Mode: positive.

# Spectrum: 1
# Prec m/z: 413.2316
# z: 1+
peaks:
81.0701		4.6 <C6H9+>
85.0650		7.5 <C5H9O+>
93.0700		8.3 <C7H9+>
95.0493		7.7 <C6H7O+>
95.0857		7.3 <C7H11+>
99.0441		7.1 <C5H7O2+>
105.0699		6.0 <C8H9+>
107.0856		8.3 <C8H11+>
109.0649		12.7 <C7H9O+>
111.0805		6.8 <C7H11O+>
119.0858		6.1 <C9H11+>
121.1011		5.4
123.0805		7.7
125.0963		6.4
131.0858		5.4 <C10H11+>
133.1014		6.8
135.0806		10.0
145.1015		6.2
147.0807		4.6 <C10H11O+>
149.0962		6.9
151.1121		6.4 <C10H15O+>
159.1170		5.2 <C12H15+>
161.0963		5.2 <C11H13O+>
165.0911		6.5 <C10H13O2+>
171.1164		4.7 <C13H15+>
173.0962		4.9 <C12H13O+>
395.2205		22.4 <C25H31O4+>
413.2310		100.0 <C25H33O5+ (precursor)>
Call: Precursor ion composition C25H33O5+; no structure assigned. Observed at 616 s.

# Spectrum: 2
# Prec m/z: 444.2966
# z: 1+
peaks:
81.0701		15.1 <C6H9+>
85.0650		16.4 <C5H9O+>
93.0700		24.1 <C7H9+>
95.0493		14.3 <C6H7O+>
95.0856		18.8 <C7H11+>
97.0649		19.5 <C6H9O+>
99.0442		19.8 <C5H7O2+>
107.0857		18.8 <C8H11+>
109.0649		20.1 <C7H9O+>
111.0805		20.2 <C7H11O+>
119.0857		13.6 <C9H11+>
121.1012		13.5
123.0806		16.4
125.0962		16.5
127.0755		18.2 <C7H11O2+>
133.1013		20.6
149.0961		14.8
151.1118		22.8 <C10H15O+>
159.1170		13.2 <C12H15+>
163.1120		13.6 <C11H15O+>
167.1067		15.6 <C10H15O2+>
183.1018		29.7 <C10H15O3+>
195.1019		13.5 <C11H15O3+>
205.1224		25.5 <C13H17O2+>
207.1383		29.2 <C13H19O2+>
223.1330		44.8 <C13H19O3+>
239.1272		18.2 <C13H19O4+>
241.1435		100.0 <C13H21O4+>
Call: C23H42NO7+; most likely C23H38O7 as [M+NH4]+. No structure assigned. Confidence 0.93. Observed at 615 s.

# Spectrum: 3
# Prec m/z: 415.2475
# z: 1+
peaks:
81.0701		7.2 <C6H9+>
85.0650		9.3 <C5H9O+>
93.0700		10.6 <C7H9+>
95.0493		11.1 <C6H7O+>
95.0857		10.4 <C7H11+>
99.0442		11.3 <C5H7O2+>
105.0699		8.3 <C8H9+>
107.0857		10.6 <C8H11+>
109.0649		17.4 <C7H9O+>
111.0806		9.0 <C7H11O+>
119.0857		9.2 <C9H11+>
121.0650		8.8
121.1014		7.9
123.0805		9.3
125.0962		8.0
133.1012		10.3
135.0804		12.8
145.1013		9.9
149.0963		10.3
151.1121		7.9 <C10H15O+>
159.1170		7.8 <C12H15+>
161.0963		8.8 <C11H13O+>
165.0912		8.2 <C10H13O2+>
173.0963		7.6 <C12H13O+>
175.1122		6.8 <C12H15O+>
187.1123		7.7 <C13H15O+>
397.2370		6.7 <C25H33O4+>
415.2498		100.0 <C25H35O5+ (precursor)>
Call: Ion formula C25H35O5+; adduct and structure open. Confidence 1.00. Observed at 613 s.

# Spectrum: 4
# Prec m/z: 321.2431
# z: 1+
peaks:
81.0701		30.8 <C6H9+>
85.0650		31.0 <C5H9O+>
93.0700		42.9 <C7H9+>
95.0856		50.3 <C7H11+>
105.0700		23.8 <C8H9+>
107.0856		63.7 <C8H11+>
109.0649		17.0 <C7H9O+>
109.1013		64.3 <C8H13+>
119.0856		34.0 <C9H11+>
121.1013		64.9
123.1169		50.1 <C9H15+>
131.0857		16.6 <C10H11+>
133.1012		26.9
135.1169		32.9 <C10H15+>
145.1013		26.2
147.1168		33.9 <C11H15+>
149.1326		100.0 <C11H17+>
159.1170		35.3 <C12H15+>
161.1326		17.2 <C12H17+>
173.1327		17.0 <C13H17+>
175.1483		49.9 <C13H19+>
187.1481		16.4 <C14H19+>
257.2266		24.2 <C19H29+>
267.2113		16.2 <C20H27+>
275.2373		18.0 <C19H31O+>
285.2212		50.4 <C20H29O+>
303.2318		91.7 <C20H31O2+>
321.2413		21.0 <C20H33O3+ (precursor)>
Call: C20H33O3+; most likely C20H32O3 as [M+H]+. No structure assigned. Likely class: Prenol lipids. Confidence 0.83. Observed at 615 s.

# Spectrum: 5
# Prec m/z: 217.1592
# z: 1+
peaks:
91.0543		4.0 <C7H7+>
95.0856		4.1 <C7H11+>
105.0700		13.2 <C8H9+>
117.0698		4.2 <C9H9+>
119.0856		14.0 <C9H11+>
131.0856		39.9 <C10H11+>
133.1012		17.1
145.1013		24.1
147.1169		5.7 <C11H15+>
157.1013		22.1 <C12H13+>
159.1170		20.8 <C12H15+>
161.0962		6.3 <C11H13O+>
171.1170		5.1 <C13H15+>
173.1326		24.1 <C13H17+>
175.1124		17.7 <C12H15O+>
175.1482		100.0 <C13H19+>
199.1482		16.2 <C15H19+>
217.1590		61.1 <C15H21O+ (precursor)>
Call: Ion formula C15H21O+; adduct and structure open. Confidence 1.00. Observed at 615 s.

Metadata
Source given for the study: environmental samples
Instrument: Q Exactive
Preparation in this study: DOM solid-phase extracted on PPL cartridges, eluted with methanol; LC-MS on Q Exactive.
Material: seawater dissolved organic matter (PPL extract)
Setting: water depth 900 m
Extract: PPL solid-phase extraction, methanol
Dataset: DOM - Patagonia Fjord
Repository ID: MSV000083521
